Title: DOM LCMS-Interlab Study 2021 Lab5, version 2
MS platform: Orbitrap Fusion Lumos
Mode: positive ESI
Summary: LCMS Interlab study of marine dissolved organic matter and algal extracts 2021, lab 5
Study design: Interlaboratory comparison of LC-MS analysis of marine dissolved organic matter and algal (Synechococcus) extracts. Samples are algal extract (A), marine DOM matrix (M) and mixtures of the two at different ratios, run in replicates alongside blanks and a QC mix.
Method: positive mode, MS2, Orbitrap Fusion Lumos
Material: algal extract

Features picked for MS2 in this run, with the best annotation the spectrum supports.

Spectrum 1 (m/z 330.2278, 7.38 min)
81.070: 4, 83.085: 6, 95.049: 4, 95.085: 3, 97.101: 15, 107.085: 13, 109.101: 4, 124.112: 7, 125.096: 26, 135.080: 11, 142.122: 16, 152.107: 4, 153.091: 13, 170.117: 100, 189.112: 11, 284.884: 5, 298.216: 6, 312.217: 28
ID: The ion is C17H32NO5+.
Peak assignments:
- 81.070 C6H9+
- 83.085 C6H11+
- 97.101 C7H13+
- 107.085 C8H11+
- 124.112 C8H14N+
- 125.096 C8H13O+
- 135.080 C9H11O+
- 142.122 C8H16NO+
- 153.091 C9H13O2+
- 170.117 C9H16NO2+
- 189.112 C9H17O4+
- 312.217 C17H30NO4+ (H2O lost)

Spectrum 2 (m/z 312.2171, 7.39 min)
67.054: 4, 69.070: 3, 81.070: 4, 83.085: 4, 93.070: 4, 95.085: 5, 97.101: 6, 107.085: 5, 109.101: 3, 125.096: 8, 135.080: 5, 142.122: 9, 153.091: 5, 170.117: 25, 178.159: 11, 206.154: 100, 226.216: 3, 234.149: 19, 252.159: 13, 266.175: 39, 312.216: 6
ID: The ion is C17H30NO4+.
Peak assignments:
- 81.070 C6H9+
- 83.085 C6H11+
- 93.070 C7H9+
- 95.085 C7H11+
- 97.101 C7H13+
- 107.085 C8H11+
- 125.096 C8H13O+
- 135.080 C9H11O+
- 142.122 C8H16NO+
- 153.091 C9H13O2+
- 170.117 C9H16NO2+
- 178.159 C12H20N+
- 206.154 C13H20NO+
- 234.149 C14H20NO2+ (C3H10O2 lost)
- 252.159 C14H22NO3+ (C3H8O lost)
- 266.175 C15H24NO3+ (C2H6O lost)
- 312.216 C17H30NO4+ precursor

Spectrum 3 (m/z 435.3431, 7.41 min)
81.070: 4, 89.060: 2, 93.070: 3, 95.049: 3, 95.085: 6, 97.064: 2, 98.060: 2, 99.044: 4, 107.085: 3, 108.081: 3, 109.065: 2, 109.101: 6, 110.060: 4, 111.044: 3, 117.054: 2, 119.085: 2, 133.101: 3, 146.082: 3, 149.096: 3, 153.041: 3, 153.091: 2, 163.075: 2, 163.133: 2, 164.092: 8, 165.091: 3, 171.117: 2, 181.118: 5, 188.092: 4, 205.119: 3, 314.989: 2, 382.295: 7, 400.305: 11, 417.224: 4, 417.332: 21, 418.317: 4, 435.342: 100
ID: Best ion formula, uncertain: C22H47N2O6+.
Peak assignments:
- 81.070 C6H9+
- 93.070 C7H9+
- 95.049 C6H7O+
- 95.085 C7H11+
- 97.064 C6H9O+
- 98.060 C5H8NO+
- 99.044 C5H7O2+
- 107.085 C8H11+
- 108.081 C7H10N+
- 109.065 C7H9O+
- 109.101 C8H13+
- 110.060 C6H8NO+
- 111.044 C6H7O2+
- 117.054 C5H9O3+
- 119.085 C9H11+
- 133.101 C10H13+
- 146.082 C6H12NO3+
- 149.096 C10H13O+
- 153.041 C7H7NO3+•
- 153.091 C9H13O2+
- 163.075 C10H11O2+
- 163.133 C8H19O3+
- 164.092 C6H14NO4+
- 165.091 C10H13O2+
- 181.118 C6H17N2O4+
- 188.092 C8H14NO4+
- 382.295 C22H40NO4+ (2 H2O + NH3 lost)
- 400.305 C22H42NO5+ (H2O + NH3 lost)
- 417.332 C22H45N2O5+ (H2O lost)
- 435.342 C22H47N2O6+ precursor

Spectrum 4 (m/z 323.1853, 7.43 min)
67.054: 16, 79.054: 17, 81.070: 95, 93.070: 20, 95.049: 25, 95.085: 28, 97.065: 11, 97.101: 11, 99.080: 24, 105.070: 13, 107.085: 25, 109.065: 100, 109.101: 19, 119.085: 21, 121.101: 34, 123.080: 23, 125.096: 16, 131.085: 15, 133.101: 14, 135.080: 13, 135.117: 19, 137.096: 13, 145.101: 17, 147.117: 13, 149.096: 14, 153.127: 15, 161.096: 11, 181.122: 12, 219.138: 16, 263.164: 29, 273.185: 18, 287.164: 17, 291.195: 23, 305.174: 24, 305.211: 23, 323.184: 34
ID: The ion is C18H27O5+.
Peak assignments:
- 67.054 C5H7+
- 79.054 C6H7+
- 81.070 C6H9+
- 93.070 C7H9+
- 95.049 C6H7O+
- 95.085 C7H11+
- 97.065 C6H9O+
- 97.101 C7H13+
- 99.080 C6H11O+
- 105.070 C8H9+
- 107.085 C8H11+
- 109.065 C7H9O+
- 109.101 C8H13+
- 119.085 C9H11+
- 121.101 C9H13+
- 123.080 C8H11O+
- 125.096 C8H13O+
- 131.085 C10H11+
- 133.101 C10H13+
- 135.080 C9H11O+
- 135.117 C10H15+
- 137.096 C9H13O+
- 145.101 C11H13+
- 147.117 C11H15+
- 149.096 C10H13O+
- 153.127 C10H17O+
- 161.096 C11H13O+
- 181.122 C11H17O2+
- 219.138 C14H19O2+
- 263.164 C16H23O3+ (C2H4O2 lost)
- 287.164 C18H23O3+ (2 H2O lost)
- 305.174 C18H25O4+ (H2O lost)
- 323.184 C18H27O5+ precursor

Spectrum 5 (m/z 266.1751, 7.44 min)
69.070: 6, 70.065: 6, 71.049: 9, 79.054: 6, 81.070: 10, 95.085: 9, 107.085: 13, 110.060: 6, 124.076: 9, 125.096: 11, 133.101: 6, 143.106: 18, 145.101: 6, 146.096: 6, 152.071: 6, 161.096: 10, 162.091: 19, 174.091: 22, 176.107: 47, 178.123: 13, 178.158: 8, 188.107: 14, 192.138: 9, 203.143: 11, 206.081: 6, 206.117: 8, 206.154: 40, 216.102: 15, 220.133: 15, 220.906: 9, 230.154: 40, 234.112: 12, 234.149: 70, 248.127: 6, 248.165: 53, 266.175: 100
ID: The ion is C15H24NO3+.
Peak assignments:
- 69.070 C5H9+
- 70.065 C4H8N+
- 71.049 C4H7O+
- 79.054 C6H7+
- 81.070 C6H9+
- 95.085 C7H11+
- 107.085 C8H11+
- 110.060 C6H8NO+
- 124.076 C7H10NO+
- 125.096 C8H13O+
- 133.101 C10H13+
- 143.106 C8H15O2+
- 145.101 C11H13+
- 146.096 C10H12N+
- 152.071 C8H10NO2+
- 161.096 C11H13O+
- 162.091 C10H12NO+
- 176.107 C11H14NO+ (C4H10O2 lost)
- 178.123 C11H16NO+ (C4H8O2 lost)
- 178.158 C12H20N+ (C3H4O3 lost)
- 188.107 C12H14NO+ (C3H10O2 lost)
- 192.138 C12H18NO+ (C3H6O2 lost)
- 203.143 C14H19O+ (CH5NO2 lost)
- 206.117 C12H16NO2+ (C3H8O lost)
- 206.154 C13H20NO+ (C2H4O2 lost)
- 220.133 C13H18NO2+ (C2H6O lost)
- 230.154 C15H20NO+ (2 H2O lost)
- 234.149 C14H20NO2+ (CH4O lost)
- 248.165 C15H22NO2+ (H2O lost)
- 266.175 C15H24NO3+ precursor

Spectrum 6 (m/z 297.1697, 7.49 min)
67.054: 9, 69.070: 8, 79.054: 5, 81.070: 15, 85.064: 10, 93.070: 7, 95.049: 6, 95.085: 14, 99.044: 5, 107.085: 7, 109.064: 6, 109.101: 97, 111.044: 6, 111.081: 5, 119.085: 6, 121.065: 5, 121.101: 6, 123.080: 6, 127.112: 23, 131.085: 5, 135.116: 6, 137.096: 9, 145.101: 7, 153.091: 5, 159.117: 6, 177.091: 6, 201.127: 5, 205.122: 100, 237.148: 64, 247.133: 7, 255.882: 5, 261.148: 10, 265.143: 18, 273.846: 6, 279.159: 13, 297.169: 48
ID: The ion is C16H25O5+.
Peak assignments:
- 67.054 C5H7+
- 69.070 C5H9+
- 79.054 C6H7+
- 81.070 C6H9+
- 85.064 C5H9O+
- 93.070 C7H9+
- 95.049 C6H7O+
- 95.085 C7H11+
- 99.044 C5H7O2+
- 107.085 C8H11+
- 109.064 C7H9O+
- 109.101 C8H13+
- 111.044 C6H7O2+
- 111.081 C7H11O+
- 119.085 C9H11+
- 121.065 C8H9O+
- 121.101 C9H13+
- 123.080 C8H11O+
- 127.112 C8H15O+
- 131.085 C10H11+
- 135.116 C10H15+
- 137.096 C9H13O+
- 145.101 C11H13+
- 153.091 C9H13O2+
- 159.117 C12H15+
- 177.091 C11H13O2+
- 201.127 C14H17O+ (C2H8O4 lost)
- 205.122 C13H17O2+ (C3H8O3 lost)
- 237.148 C14H21O3+ (C2H4O2 lost)
- 247.133 C15H19O3+ (CH6O2 lost)
- 261.148 C16H21O3+ (2 H2O lost)
- 265.143 C15H21O4+ (CH4O lost)
- 279.159 C16H23O4+ (H2O lost)
- 297.169 C16H25O5+ precursor

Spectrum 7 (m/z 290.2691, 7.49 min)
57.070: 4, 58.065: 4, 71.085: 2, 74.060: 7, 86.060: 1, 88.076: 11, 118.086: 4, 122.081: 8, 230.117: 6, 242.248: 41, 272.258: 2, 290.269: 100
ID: The ion is C16H36NO3+.
Peak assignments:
- 57.070 C4H9+
- 58.065 C3H8N+
- 71.085 C5H11+
- 74.060 C3H8NO+
- 88.076 C4H10NO+
- 118.086 C5H12NO2+
- 122.081 C4H12NO3+
- 242.248 C15H32NO+ (CH4O2 lost)
- 272.258 C16H34NO2+ (H2O lost)
- 290.269 C16H36NO3+ precursor

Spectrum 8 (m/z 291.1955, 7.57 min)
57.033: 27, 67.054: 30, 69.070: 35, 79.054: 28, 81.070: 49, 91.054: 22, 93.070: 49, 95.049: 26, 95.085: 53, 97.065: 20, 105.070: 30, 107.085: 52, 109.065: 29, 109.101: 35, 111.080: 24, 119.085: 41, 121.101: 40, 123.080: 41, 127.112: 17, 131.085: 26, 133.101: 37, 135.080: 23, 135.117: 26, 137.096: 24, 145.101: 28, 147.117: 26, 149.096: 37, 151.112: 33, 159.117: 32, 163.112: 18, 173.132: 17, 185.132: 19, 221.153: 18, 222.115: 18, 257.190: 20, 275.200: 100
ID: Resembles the [M+H-H2O]+ spectrum of FA 18:3;O2 (m/z 293.2111); the precursor differs by -H2. 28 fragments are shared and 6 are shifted. Ion formula C18H27O3+. Treat the relationship as a lead only.
Peak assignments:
- 57.033 C3H5O+
- 67.054 C5H7+
- 69.070 C5H9+
- 79.054 C6H7+
- 81.070 C6H9+
- 91.054 C7H7+
- 93.070 C7H9+
- 95.049 C6H7O+
- 95.085 C7H11+
- 97.065 C6H9O+
- 105.070 C8H9+
- 107.085 C8H11+
- 109.065 C7H9O+
- 109.101 C8H13+
- 111.080 C7H11O+
- 119.085 C9H11+
- 121.101 C9H13+
- 123.080 C8H11O+
- 131.085 C10H11+
- 133.101 C10H13+
- 135.080 C9H11O+
- 135.117 C10H15+
- 137.096 C9H13O+
- 145.101 C11H13+
- 147.117 C11H15+
- 149.096 C10H13O+
- 151.112 C10H15O+
- 159.117 C12H15+
- 163.112 C11H15O+

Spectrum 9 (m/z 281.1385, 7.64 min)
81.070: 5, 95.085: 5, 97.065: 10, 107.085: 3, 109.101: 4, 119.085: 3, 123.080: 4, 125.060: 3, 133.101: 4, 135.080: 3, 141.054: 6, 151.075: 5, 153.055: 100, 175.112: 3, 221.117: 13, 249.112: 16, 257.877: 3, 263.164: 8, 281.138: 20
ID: Likely formula C15H20O5 ([M+H]+, ion C15H21O5+).
Peak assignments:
- 81.070 C6H9+
- 95.085 C7H11+
- 97.065 C6H9O+
- 123.080 C8H11O+
- 133.101 C10H13+
- 141.054 C7H9O3+
- 151.075 C9H11O2+
- 153.055 C8H9O3+
- 221.117 C13H17O3+ (C2H4O2 lost)
- 249.112 C14H17O4+ (CH4O lost)
- 281.138 C15H21O5+ precursor

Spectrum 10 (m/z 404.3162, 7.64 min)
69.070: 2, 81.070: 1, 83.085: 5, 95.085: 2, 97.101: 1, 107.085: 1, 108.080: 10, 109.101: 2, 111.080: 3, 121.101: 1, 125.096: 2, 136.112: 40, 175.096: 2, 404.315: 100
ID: Likely formula C25H41NO3 ([M+H]+, ion C25H42NO3+).
Peak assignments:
- 83.085 C6H11+
- 95.085 C7H11+
- 108.080 C7H10N+
- 111.080 C7H11O+
- 125.096 C8H13O+
- 136.112 C9H14N+
- 404.315 C25H42NO3+ precursor

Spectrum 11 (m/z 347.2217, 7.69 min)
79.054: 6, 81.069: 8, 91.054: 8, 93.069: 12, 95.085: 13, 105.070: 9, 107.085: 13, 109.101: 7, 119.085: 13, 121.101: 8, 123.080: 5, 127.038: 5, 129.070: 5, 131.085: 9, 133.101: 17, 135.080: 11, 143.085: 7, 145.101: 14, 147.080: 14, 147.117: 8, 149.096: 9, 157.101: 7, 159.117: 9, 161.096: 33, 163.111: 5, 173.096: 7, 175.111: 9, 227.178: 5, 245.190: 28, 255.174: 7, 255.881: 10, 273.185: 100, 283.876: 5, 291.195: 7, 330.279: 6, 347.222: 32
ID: The ion is C21H31O4+.
Peak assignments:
- 79.054 C6H7+
- 81.069 C6H9+
- 91.054 C7H7+
- 93.069 C7H9+
- 95.085 C7H11+
- 105.070 C8H9+
- 107.085 C8H11+
- 109.101 C8H13+
- 119.085 C9H11+
- 121.101 C9H13+
- 123.080 C8H11O+
- 127.038 C6H7O3+
- 129.070 C10H9+
- 131.085 C10H11+
- 133.101 C10H13+
- 135.080 C9H11O+
- 143.085 C11H11+
- 145.101 C11H13+
- 147.080 C10H11O+
- 147.117 C11H15+
- 149.096 C10H13O+
- 157.101 C12H13+
- 159.117 C12H15+
- 161.096 C11H13O+
- 163.111 C11H15O+
- 173.096 C12H13O+
- 175.111 C12H15O+
- 227.178 C17H23+
- 245.190 C17H25O+
- 255.174 C18H23O+ (C3H8O3 lost)
- 273.185 C18H25O2+ (C3H6O2 lost)
- 291.195 C18H27O3+ (C3H4O lost)
- 347.222 C21H31O4+ precursor

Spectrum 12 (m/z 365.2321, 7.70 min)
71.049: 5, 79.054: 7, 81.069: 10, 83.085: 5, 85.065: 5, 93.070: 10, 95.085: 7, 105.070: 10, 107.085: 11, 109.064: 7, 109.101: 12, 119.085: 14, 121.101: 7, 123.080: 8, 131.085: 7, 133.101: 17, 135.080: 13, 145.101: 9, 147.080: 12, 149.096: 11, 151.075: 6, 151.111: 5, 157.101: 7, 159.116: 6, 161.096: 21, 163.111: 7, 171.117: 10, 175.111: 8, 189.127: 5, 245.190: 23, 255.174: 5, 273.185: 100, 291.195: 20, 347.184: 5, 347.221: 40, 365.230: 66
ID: The ion is C21H33O5+.
Peak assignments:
- 71.049 C4H7O+
- 79.054 C6H7+
- 81.069 C6H9+
- 83.085 C6H11+
- 85.065 C5H9O+
- 93.070 C7H9+
- 95.085 C7H11+
- 105.070 C8H9+
- 107.085 C8H11+
- 109.064 C7H9O+
- 109.101 C8H13+
- 119.085 C9H11+
- 121.101 C9H13+
- 123.080 C8H11O+
- 131.085 C10H11+
- 133.101 C10H13+
- 135.080 C9H11O+
- 145.101 C11H13+
- 147.080 C10H11O+
- 149.096 C10H13O+
- 151.075 C9H11O2+
- 151.111 C10H15O+
- 157.101 C12H13+
- 159.116 C12H15+
- 161.096 C11H13O+
- 163.111 C11H15O+
- 171.117 C13H15+
- 175.111 C12H15O+
- 189.127 C13H17O+
- 245.190 C17H25O+
- 255.174 C18H23O+
- 273.185 C18H25O2+ (C3H8O3 lost)
- 291.195 C18H27O3+ (C3H6O2 lost)
- 347.221 C21H31O4+ (H2O lost)
- 365.230 C21H33O5+ precursor

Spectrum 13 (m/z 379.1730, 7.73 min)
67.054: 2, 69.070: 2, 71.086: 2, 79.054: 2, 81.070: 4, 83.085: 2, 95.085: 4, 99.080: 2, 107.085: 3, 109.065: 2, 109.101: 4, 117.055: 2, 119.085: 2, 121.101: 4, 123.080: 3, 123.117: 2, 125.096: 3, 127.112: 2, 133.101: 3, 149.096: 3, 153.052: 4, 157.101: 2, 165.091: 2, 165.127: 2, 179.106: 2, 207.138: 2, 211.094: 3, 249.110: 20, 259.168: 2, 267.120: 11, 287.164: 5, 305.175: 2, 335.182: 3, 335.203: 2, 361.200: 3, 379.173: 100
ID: Likely formula C18H28O7 ([M+Na]+, ion C18H28NaO7+).
Peak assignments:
- 67.054 C5H7+
- 69.070 C5H9+
- 71.086 C5H11+
- 79.054 C6H7+
- 81.070 C6H9+
- 83.085 C6H11+
- 95.085 C7H11+
- 99.080 C6H11O+
- 107.085 C8H11+
- 109.065 C7H9O+
- 109.101 C8H13+
- 117.055 C5H9O3+
- 119.085 C9H11+
- 121.101 C9H13+
- 123.080 C8H11O+
- 123.117 C9H15+
- 125.096 C8H13O+
- 127.112 C8H15O+
- 133.101 C10H13+
- 149.096 C10H13O+
- 153.052 C6H10NaO3+
- 157.101 C12H13+
- 165.091 C10H13O2+
- 165.127 C11H17O+
- 179.106 C11H15O2+
- 207.138 C13H19O2+
- 211.094 C9H16NaO4+
- 249.110 C12H18NaO4+
- 259.168 C17H23O2+
- 267.120 C12H20NaO5+
- 287.164 C18H23O3+ (H5NaO4 lost)
- 305.175 C18H25O4+ (H3NaO3 lost)
- 335.182 C17H28NaO5+ (CO2 lost)
- 379.173 C18H28NaO7+ precursor

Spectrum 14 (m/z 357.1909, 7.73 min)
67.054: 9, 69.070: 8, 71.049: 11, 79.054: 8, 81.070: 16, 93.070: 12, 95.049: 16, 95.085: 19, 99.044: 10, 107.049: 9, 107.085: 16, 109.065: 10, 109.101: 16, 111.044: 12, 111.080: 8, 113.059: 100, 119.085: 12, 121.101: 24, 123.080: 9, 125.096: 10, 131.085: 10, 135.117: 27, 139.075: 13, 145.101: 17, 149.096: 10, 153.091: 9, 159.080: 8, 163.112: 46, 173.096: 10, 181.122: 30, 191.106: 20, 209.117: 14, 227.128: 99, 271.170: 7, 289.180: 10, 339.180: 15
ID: Likely formula C18H28O7 ([M+H]+, ion C18H29O7+).
Peak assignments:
- 67.054 C5H7+
- 69.070 C5H9+
- 71.049 C4H7O+
- 79.054 C6H7+
- 81.070 C6H9+
- 93.070 C7H9+
- 95.049 C6H7O+
- 95.085 C7H11+
- 99.044 C5H7O2+
- 107.049 C7H7O+
- 107.085 C8H11+
- 109.065 C7H9O+
- 109.101 C8H13+
- 111.044 C6H7O2+
- 111.080 C7H11O+
- 113.059 C6H9O2+
- 119.085 C9H11+
- 121.101 C9H13+
- 123.080 C8H11O+
- 125.096 C8H13O+
- 131.085 C10H11+
- 135.117 C10H15+
- 139.075 C8H11O2+
- 145.101 C11H13+
- 149.096 C10H13O+
- 153.091 C9H13O2+
- 159.080 C11H11O+
- 163.112 C11H15O+
- 173.096 C12H13O+
- 181.122 C11H17O2+
- 191.106 C12H15O2+
- 209.117 C12H17O3+
- 227.128 C12H19O4+
- 339.180 C18H27O6+ (H2O lost)

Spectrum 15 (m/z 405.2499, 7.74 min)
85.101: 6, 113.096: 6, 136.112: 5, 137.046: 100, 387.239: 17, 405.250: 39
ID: Likely formula C21H32N4O4 ([M+H]+, ion C21H33N4O4+).
Candidates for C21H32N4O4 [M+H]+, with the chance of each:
- 0.07 O=C(O)CCCCCCCCCCCCCCC(=O)n1cnc2c(=O)[nH]cnc21 (in silico)
- 0.03 CCCCCCC(C(=O)CCCCCCCC(=O)O)n1cnc2c(=O)[nH]cnc21 (in silico)
- 0.90 not listed
Peak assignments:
- 85.101 C6H13+
- 113.096 C7H13O+
- 136.112 C9H14N+
- 137.046 C5H5N4O+
- 387.239 C21H31N4O3+ (H2O lost)
- 405.250 C21H33N4O4+ precursor

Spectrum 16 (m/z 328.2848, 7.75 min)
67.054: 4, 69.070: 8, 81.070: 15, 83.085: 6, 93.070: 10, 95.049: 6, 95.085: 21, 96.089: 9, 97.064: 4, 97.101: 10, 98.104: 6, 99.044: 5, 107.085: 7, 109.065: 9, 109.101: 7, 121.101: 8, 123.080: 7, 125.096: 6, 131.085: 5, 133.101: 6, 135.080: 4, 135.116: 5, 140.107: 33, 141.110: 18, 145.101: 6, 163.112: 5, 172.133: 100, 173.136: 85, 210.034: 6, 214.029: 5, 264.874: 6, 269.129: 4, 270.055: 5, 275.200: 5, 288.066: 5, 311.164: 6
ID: The ion is C19H38NO3+.
Peak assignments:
- 67.054 C5H7+
- 69.070 C5H9+
- 81.070 C6H9+
- 83.085 C6H11+
- 93.070 C7H9+
- 95.049 C6H7O+
- 95.085 C7H11+
- 97.064 C6H9O+
- 97.101 C7H13+
- 99.044 C5H7O2+
- 107.085 C8H11+
- 109.065 C7H9O+
- 109.101 C8H13+
- 121.101 C9H13+
- 123.080 C8H11O+
- 125.096 C8H13O+
- 131.085 C10H11+
- 133.101 C10H13+
- 135.080 C9H11O+
- 135.116 C10H15+
- 145.101 C11H13+
- 163.112 C11H15O+
- 172.133 C9H18NO2+

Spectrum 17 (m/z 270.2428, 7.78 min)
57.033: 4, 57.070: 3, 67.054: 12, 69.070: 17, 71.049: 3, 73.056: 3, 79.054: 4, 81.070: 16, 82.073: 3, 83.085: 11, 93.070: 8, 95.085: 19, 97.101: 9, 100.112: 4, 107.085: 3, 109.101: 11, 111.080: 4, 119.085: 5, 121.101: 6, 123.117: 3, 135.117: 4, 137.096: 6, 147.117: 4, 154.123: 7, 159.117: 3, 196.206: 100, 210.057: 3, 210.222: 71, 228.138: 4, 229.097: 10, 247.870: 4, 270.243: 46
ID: Likely formula C16H31NO2 ([M+H]+, ion C16H32NO2+).
Peak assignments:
- 67.054 C5H7+
- 69.070 C5H9+
- 81.070 C6H9+
- 83.085 C6H11+
- 93.070 C7H9+
- 95.085 C7H11+
- 97.101 C7H13+
- 100.112 C6H14N+
- 109.101 C8H13+
- 111.080 C7H11O+
- 119.085 C9H11+
- 121.101 C9H13+
- 135.117 C10H15+
- 137.096 C9H13O+
- 147.117 C11H15+
- 154.123 C9H16NO+
- 196.206 C13H26N+ (C3H6O2 lost)
- 210.222 C14H28N+ (C2H4O2 lost)
- 270.243 C16H32NO2+ precursor

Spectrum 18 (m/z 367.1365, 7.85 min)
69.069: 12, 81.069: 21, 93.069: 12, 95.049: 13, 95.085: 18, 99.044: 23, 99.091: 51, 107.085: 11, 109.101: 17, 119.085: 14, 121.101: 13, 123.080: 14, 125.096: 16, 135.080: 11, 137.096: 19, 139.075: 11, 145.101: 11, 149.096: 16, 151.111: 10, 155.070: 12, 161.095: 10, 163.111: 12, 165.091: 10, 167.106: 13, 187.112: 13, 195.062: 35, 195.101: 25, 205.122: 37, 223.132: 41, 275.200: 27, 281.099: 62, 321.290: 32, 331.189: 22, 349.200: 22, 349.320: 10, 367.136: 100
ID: The ion is C16H24NaO8+.
Peak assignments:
- 69.069 C5H9+
- 81.069 C6H9+
- 93.069 C7H9+
- 95.049 C6H7O+
- 95.085 C7H11+
- 99.044 C5H7O2+
- 107.085 C8H11+
- 109.101 C8H13+
- 119.085 C9H11+
- 121.101 C9H13+
- 123.080 C8H11O+
- 125.096 C8H13O+
- 135.080 C9H11O+
- 137.096 C9H13O+
- 139.075 C8H11O2+
- 145.101 C11H13+
- 149.096 C10H13O+
- 151.111 C10H15O+
- 155.070 C8H11O3+
- 161.095 C11H13O+
- 163.111 C11H15O+
- 165.091 C10H13O2+
- 167.106 C10H15O2+
- 187.112 C13H15O+
- 195.062 C8H12NaO4+
- 195.101 C11H15O3+
- 205.122 C13H17O2+
- 223.132 C13H19O3+
- 281.099 C12H18NaO6+ (C4H6O2 lost)
- 367.136 C16H24NaO8+ precursor
